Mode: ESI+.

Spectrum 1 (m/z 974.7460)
STRONG [above 20% of base peak]: m/z 974.7440 [C54H104NO13+ (precursor)] 632.6332 [C42H82NO2+] 956.7349 956.7665
WEAK [below 20%]: m/z 914.6639 264.2704 794.6856 [C48H92NO7+ (loss of C6H12O6)] 650.6505 614.6237 [C42H80NO+] 944.6377 944.6185 914.6904 913.6205 662.6001 914.5742 957.5969 912.6005
Tentative: Hex2Cer 18:1;O2/24:0 (C54H103NO13, [M+H]+). Double-bond positions are not determined. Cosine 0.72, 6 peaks. Elutes at 488 s.

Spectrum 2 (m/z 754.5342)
STRONG [above 20% of base peak]: m/z 613.5182 [C40H69O4+ (loss of C2H8NO4P)] 754.5373 [C42H77NO8P+ (precursor)]
WEAK [below 20%]: m/z 327.2895 [C20H39O3+]
Ion formula C42H77NO8P+; adduct and structure open. Class: Glycerophospholipids. Elutes at 396 s.

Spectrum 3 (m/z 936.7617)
STRONG [above 20% of base peak]: m/z 901.7239 575.4999 [C35H68NaO4+] 878.7004 [C54H95NaO7+•] 599.5026
WEAK [below 20%]: m/z 601.5207 [C39H69O4+] 919.7317 639.4971 621.4839 [C39H66NaO4+] 309.2179 [C20H30NaO+] 918.7598 645.4816 619.4638 933.7430 615.4901 883.7088 573.4863
Ion formula C57H103NNaO7+; adduct and structure open. This ion alone may not settle the call. Elutes at 540 s.

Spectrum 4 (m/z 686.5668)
STRONG [above 20% of base peak]: m/z 686.5734 [C43H76NO5+ (precursor)] 669.5446 [C43H73O5+ (loss of NH3)] 339.2899 [C21H39O3+] 387.2884 [C25H39O3+]
WEAK [below 20%]: m/z 651.5351 [C43H71O4+ (loss of H2O + NH3)] 337.2751 [C21H37O3+] 389.3052 [C25H41O3+] 313.2530 [C22H33O+] 315.2704 295.2417 [C22H31+]
Level 3: DG 40:6 | C43H72O5 | [M+NH4]+. Elutes at 456 s.

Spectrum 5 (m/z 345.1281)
STRONG [above 20% of base peak]: m/z 152.0703 [C8H10NO2+ (loss of C6H11NO6)] 328.1016 [C14H18NO8+ (loss of NH3)]
WEAK [below 20%]: m/z 345.1295 [C14H21N2O8+ (precursor)] 327.0616 110.0610 [C6H8NO+] 183.9944
Acetaminophen glucuronide, CC(=O)Nc1ccc(OC2OC(C(=O)O)C(O)C(O)C2O)cc1 or a close isomer (C14H17NO8, [M+NH4]+). Class: Organooxygen compounds. Elutes at 21 s.
Ranked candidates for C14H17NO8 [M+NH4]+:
- Acetaminophen glucuronide, CC(=O)Nc1ccc(OC2OC(C(=O)O)C(O)C(O)C2O)cc1 0.96
- something else 0.04

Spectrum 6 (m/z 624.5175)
STRONG [above 20% of base peak]: m/z 313.2744 [C19H37O3+] 589.4803 [C37H65O5+ (loss of H2O + NH3)] 624.5193 [C37H70NO6+ (precursor)]
WEAK [below 20%]: m/z 607.4950 [C37H67O6+ (loss of NH3)] 607.3809
C37H70NO6+; most likely C37H66O6 as [M+NH4]+. No structure assigned. Class: Glycerolipids. Elutes at 403 s.

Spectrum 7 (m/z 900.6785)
STRONG [above 20% of base peak]: m/z 900.6785 [C52H96NNaO7P+ (precursor)]
WEAK [below 20%]: m/z 841.6090 [C49H87NaO7P+ (loss of C3H9N)] 184.0732 842.7212 842.6824 717.6173 829.7062 695.6368 840.6974 837.6982 842.6496 [C50H92NaO6P+•] 198.0908 [C13H12NO+] 813.6976 86.0977 778.6162 813.6273 837.6497 [C51H91NaO5P+ (loss of CH5NO2)] 716.6173 838.6835 [C51H94NNaO4P+ (loss of CH2O3)]
C52H96NNaO7P+; most likely C52H96NO7P as [M+Na]+. No structure assigned. Class: Glycerophospholipids. Elutes at 493 s.

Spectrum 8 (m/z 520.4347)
STRONG [above 20% of base peak]: m/z 503.4077 [C32H55O4+ (loss of NH3)]
WEAK [below 20%]: m/z 485.3989 [C32H53O3+ (loss of H2O + NH3)] 467.3882 [C32H51O2+ (loss of 2 H2O + NH3)] 279.2342 223.1705 [C14H23O2+] 503.3032 239.1647 [C14H23O3+] 251.2011 [C16H27O2+] 100.1116 443.3930
Level 4: C32H54O4 | [M+NH4]+. Elutes at 166 s.

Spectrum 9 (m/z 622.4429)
STRONG [above 20% of base peak]: m/z 622.4473 [C32H65NO8P+ (precursor)]
WEAK [below 20%]: m/z 100.1116 [C6H14N+] 389.2646 184.0738 [C5H15NO4P+] 83.0906 371.2580 135.1178 [C10H15+] 239.1980 399.3133 88.1102
Ion formula C32H65NO8P+; adduct and structure open. Elutes at 222 s.

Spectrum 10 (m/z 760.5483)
STRONG [above 20% of base peak]: m/z 184.0735 [C5H15NO4P+] 59.0637
WEAK [below 20%]: m/z 702.5542 697.5213 701.5494 [C40H78O7P+ (loss of CHNO2)] 185.0767 743.5321
C41H79NO9P+; most likely C41H78NO9P as [M+H]+. No structure assigned. Class: Glycerophospholipids. Elutes at 308 s.

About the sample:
Source: Homo sapiens
Run details: treatment: peak exercise; method: reversed-phase LC-MS, positive mode, QTOF; material: plasma; clinical group: scleroderma, high risk, normal pulmonary pressures
Study: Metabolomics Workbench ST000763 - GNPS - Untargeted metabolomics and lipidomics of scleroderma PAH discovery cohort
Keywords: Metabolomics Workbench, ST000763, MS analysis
